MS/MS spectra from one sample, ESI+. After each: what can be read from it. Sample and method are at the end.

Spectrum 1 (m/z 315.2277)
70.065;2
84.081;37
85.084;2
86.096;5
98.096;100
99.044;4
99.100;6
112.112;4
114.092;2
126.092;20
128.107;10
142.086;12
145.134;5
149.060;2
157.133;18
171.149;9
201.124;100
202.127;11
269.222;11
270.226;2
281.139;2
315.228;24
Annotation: Ion formula probably C16H31N2O4+. Retention time: 161 s.

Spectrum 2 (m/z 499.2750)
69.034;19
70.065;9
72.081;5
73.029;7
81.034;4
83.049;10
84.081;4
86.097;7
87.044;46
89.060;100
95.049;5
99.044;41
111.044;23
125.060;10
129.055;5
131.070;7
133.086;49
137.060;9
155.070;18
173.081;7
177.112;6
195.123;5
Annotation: Ion C22H43O12+, likely [M+H]+ of C22H42O12; structure open. Retention time: 153 s.
Ranked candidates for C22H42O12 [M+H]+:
OCCOCCOCCOCCOC1COC2C(OCCOCCOCCOCCO)COC12 (0.43)
O=C(CCCCC(=O)OCCOCCOCCOCCO)OCCOCCOCCOCCO (0.11)
not listed (0.46)

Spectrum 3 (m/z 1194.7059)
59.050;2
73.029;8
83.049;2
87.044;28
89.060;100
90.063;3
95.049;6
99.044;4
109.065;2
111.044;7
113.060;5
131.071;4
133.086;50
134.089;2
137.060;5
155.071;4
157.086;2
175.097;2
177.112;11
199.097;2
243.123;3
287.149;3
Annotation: Ion C52H108NO28+, likely [2M+NH4]+ of C26H52O14; structure open. Another ion of the same compound would help confirm this. Retention time: 183 s.

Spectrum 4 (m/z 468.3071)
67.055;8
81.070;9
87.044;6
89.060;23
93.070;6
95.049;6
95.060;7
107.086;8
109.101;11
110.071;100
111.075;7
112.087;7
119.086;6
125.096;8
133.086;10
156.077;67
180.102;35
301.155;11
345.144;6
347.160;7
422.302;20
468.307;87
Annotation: Main product ions: 422.302 C23H40N3O4+, 180.102 C10H14NO2+, 156.077 C6H10N3O2+, 110.071 C5H8N3+, 109.101 C8H13+, 81.070 C6H9+. Ion C24H42N3O6+, likely [M+H]+ of C24H41N3O6; structure open. Retention time: 201 s.

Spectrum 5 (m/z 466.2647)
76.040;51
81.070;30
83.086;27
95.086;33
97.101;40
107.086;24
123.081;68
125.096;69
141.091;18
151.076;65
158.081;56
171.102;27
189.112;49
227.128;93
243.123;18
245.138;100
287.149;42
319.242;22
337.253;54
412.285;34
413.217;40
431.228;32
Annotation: Peaks explained: 245.138 C12H21O5+, 227.128 C12H19O4+. The ion is C21H40NO10+. Retention time: 213 s.

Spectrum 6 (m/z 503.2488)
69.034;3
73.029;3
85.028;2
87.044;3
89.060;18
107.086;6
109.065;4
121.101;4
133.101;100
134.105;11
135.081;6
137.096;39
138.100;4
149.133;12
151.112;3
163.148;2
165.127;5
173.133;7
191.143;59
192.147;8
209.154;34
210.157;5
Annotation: The ion is C24H39O11+. Likely class: Fatty Acyls. Retention time: 168 s.

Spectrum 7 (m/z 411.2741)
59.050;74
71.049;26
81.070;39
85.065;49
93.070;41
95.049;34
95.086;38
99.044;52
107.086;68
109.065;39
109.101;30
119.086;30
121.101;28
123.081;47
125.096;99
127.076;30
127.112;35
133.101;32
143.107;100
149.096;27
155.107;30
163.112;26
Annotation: Assigned ions: 143.107 C8H15O2+, 125.096 C8H13O+, 107.086 C8H11+, 59.050 C3H7O+. The ion is C23H39O6+. Retention time: 211 s.

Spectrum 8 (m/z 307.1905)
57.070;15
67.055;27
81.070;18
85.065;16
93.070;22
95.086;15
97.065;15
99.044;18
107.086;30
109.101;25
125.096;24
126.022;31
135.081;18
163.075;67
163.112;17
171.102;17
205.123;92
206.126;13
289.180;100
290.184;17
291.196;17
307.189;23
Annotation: The ion is C18H27O4+. Possibly formed in the source. Retention time: 263 s.

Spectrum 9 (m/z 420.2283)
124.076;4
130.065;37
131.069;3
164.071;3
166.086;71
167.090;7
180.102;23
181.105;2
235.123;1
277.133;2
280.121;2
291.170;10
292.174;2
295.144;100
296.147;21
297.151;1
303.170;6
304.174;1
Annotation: Ion formula probably C25H30N3O3+. Retention time: 252 s.

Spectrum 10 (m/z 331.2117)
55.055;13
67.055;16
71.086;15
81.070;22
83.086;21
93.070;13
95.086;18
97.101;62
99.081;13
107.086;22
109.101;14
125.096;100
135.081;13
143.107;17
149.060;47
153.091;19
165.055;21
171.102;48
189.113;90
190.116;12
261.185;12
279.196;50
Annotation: Fragment formulas: 189.113 C9H17O4+, 125.096 C8H13O+. Ion C17H31O6+, likely [M+H]+ of C17H30O6; structure open. Retention time: 264 s.
Ranked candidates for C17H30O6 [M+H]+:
O=C(O)CCCCCCCOC(=O)CCCCCCCC(=O)O (in silico) (0.10)
not listed (0.90)

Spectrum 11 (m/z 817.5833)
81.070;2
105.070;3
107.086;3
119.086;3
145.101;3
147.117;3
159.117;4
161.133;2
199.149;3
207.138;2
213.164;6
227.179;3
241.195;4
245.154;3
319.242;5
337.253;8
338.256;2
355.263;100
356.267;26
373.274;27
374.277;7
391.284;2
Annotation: Fragment formulas: 373.274 C24H37O3+, 355.263 C24H35O2+, 337.253 C24H33O+, 319.242 C24H31+, 213.164 C16H21+. The ion is C48H81O10+. Likely class: Steroids and steroid derivatives. Retention time: 226 s.
Ranked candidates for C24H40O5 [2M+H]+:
Muricholic acid, CC(CCC(=O)O)C1CCC2C3C(O)C(O)C4CC(O)CCC4(C)C3CCC12C (0.30)
not listed (0.70)

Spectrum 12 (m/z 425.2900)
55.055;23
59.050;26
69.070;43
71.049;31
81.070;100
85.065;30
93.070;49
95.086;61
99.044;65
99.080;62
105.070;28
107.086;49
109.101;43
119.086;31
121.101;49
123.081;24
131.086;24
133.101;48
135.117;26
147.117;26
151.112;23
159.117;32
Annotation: Assigned ions: 99.080 C6H11O+, 99.044 C5H7O2+, 95.086 C7H11+, 81.070 C6H9+. The ion is C24H41O6+. Retention time: 273 s.

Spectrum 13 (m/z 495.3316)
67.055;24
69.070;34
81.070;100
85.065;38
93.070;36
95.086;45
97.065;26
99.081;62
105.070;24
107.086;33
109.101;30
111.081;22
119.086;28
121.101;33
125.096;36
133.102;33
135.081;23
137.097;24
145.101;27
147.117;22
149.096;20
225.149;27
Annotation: The ion is C28H47O7+. Retention time: 244 s.
Ranked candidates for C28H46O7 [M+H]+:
Pladienolide A, CCC(O)C(C)C1OC1CC(C)C=CC=C(C)C1OC(=O)CC(O)CCC(C)(O)C(O)C=CC1C (0.10)
CCC(O)C(C)C1OC1CC(C)C=CC=CC1OC(=O)C(C)C(O)CCC(C)(O)C(O)C=CC1C (0.07)
CCC(O)C(C)C1OC1CC(C)(O)C=CC=C(C)C1OC(=O)CC(O)CCC(C)(O)CC=CC1C (0.04)
CCC(O)C(C)C1OC1CC(C)C=CC=C(C)C1OC(=O)CC(O)CCC(C)(O)CCC(=O)C1C (0.03)
not listed (0.76)

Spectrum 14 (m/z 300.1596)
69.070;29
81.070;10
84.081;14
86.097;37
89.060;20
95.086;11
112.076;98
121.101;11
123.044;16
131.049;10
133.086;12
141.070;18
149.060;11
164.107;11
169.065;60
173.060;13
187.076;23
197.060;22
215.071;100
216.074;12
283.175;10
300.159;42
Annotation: Assigned ions: 215.071 C13H11O3+, 187.076 C12H11O2+, 169.065 C12H9O+, 112.076 C6H10NO+, 86.097 C5H12N+, 69.070 C5H9+. Ion C18H22NO3+, likely [M+H]+ of C18H21NO3; structure open. Retention time: 241 s.
Ranked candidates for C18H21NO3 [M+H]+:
O=C(C=CC=CC=Cc1ccc(O)c(O)c1)N1CCCCC1 (0.45)
O=C(CC=CC=Cc1ccc2c(c1)OCO2)N1CCCCC1 (0.09)
not listed (0.46)

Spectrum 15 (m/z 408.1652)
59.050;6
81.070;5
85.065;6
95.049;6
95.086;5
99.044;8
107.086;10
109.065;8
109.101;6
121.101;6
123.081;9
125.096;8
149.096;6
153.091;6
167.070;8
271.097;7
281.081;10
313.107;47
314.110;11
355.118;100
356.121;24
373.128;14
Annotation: The ion is C20H26NO8+. Retention time: 199 s.
Ranked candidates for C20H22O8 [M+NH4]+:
COc1cc(CCC(=O)O)cc(-c2cc(CCC(=O)O)cc(OC)c2O)c1O (0.43)
COc1ccc(-c2c(C(=O)O)cc(OC)c(OC)c2OC)c(CCC(=O)O)c1 (0.05)
not listed (0.52)

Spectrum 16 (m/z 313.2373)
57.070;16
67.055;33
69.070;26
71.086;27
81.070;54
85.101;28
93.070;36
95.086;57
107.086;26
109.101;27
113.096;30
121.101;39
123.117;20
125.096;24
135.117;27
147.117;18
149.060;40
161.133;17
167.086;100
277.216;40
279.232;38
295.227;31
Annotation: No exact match. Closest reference: FA 18:3;O ([M+H]+ 295.2268), shifted by +18.0106 (+H2O). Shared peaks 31, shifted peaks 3. Ion formula C18H33O4+. The formula is firmer than the structure. Retention time: 267 s.

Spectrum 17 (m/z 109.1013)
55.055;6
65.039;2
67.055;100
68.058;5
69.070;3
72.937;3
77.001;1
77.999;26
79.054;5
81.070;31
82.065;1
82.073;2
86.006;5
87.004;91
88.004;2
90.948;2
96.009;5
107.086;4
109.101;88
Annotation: The ion is C8H13+. Possibly formed in the source. Retention time: 170 s.

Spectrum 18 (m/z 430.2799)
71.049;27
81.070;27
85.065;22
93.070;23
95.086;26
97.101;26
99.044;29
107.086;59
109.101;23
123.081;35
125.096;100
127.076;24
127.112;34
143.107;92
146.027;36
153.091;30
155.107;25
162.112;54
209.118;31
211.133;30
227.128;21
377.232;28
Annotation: The ion is C22H40NO7+. Retention time: 229 s.

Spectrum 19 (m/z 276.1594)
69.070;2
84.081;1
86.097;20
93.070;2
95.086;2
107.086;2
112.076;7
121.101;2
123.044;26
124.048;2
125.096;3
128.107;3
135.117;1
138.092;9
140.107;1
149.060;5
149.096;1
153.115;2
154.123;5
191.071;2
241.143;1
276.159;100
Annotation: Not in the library, but it fragments like Piperanine (O=C(C=CCCc1ccc2c(c1)OCO2)N1CCCCC1) offset by -12.0000 = -C. (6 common, 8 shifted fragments) Likely C16H21NO3, observed as [M+H]+. The link is tentative. Retention time: 214 s.

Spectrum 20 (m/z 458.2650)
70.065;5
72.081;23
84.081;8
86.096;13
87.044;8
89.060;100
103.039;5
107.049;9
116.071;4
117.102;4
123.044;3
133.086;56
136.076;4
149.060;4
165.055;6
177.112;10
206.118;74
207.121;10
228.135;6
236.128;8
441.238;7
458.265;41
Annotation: Fragment formulas: 206.118 C12H16NO2+, 86.096 C5H12N+, 72.081 C4H10N+. Level 4: C25H35N3O5 | [M+H]+. Retention time: 155 s.

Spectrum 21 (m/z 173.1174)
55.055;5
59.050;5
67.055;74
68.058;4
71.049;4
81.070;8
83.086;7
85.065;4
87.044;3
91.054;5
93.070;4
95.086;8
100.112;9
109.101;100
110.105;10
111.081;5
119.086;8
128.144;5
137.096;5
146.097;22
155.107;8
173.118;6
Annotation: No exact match. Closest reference: FA 9:2 ([M+H]+ 155.1067), shifted by +18.0106 (+H2O). 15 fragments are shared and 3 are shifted. That gives C9H17O3+. Treat the relationship as a lead only. Retention time: 233 s.

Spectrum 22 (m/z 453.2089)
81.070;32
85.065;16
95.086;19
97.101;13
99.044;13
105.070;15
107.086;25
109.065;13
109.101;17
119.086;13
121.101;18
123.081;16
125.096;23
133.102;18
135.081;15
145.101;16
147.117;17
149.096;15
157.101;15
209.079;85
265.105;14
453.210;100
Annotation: Peaks explained: 209.079 C9H14NaO4+, 107.086 C8H11+, 81.070 C6H9+. Ion C21H34NaO9+, likely [M+Na]+ of C21H34O9; structure open. Retention time: 230 s.

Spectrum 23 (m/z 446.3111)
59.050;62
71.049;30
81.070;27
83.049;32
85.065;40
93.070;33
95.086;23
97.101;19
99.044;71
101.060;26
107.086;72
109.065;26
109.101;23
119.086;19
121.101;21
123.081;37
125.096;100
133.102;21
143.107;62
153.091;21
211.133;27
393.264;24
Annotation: Fragments: 125.096 C8H13O+, 107.086 C8H11+. Ion C23H44NO7+, likely [M+NH4]+ of C23H40O7; structure open. Retention time: 223 s.

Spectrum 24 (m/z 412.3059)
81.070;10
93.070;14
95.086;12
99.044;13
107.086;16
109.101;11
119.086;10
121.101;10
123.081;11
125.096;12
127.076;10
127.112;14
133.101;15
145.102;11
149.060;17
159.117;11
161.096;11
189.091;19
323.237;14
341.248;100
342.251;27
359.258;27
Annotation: Ion C23H42NO5+, likely [M+NH4]+ of C23H38O5; structure open. Retention time: 239 s.

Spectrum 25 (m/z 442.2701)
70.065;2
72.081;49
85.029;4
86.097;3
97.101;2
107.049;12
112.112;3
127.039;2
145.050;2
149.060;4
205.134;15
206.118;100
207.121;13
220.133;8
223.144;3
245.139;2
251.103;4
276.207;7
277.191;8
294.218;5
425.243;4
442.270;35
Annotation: Main product ions: 206.118 C12H16NO2+, 205.134 C12H17N2O+, 107.049 C7H7O+, 72.081 C4H10N+. Ion C25H36N3O4+, likely [M+H]+ of C25H35N3O4; structure open. Likely class: Phenols. Retention time: 159 s.
Ranked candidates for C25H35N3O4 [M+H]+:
NCCCCN(CCCNC(=O)CCc1ccc(O)cc1)C(=O)CCc1ccc(O)cc1 (in silico) (0.17)
O=C(CCc1ccc(O)cc1)NCCCCNCCCNC(=O)CCc1ccc(O)cc1 (in silico) (0.03)
not listed (0.80)

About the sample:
Organism: Homo sapiens
Acquired on: Q Exactive
Study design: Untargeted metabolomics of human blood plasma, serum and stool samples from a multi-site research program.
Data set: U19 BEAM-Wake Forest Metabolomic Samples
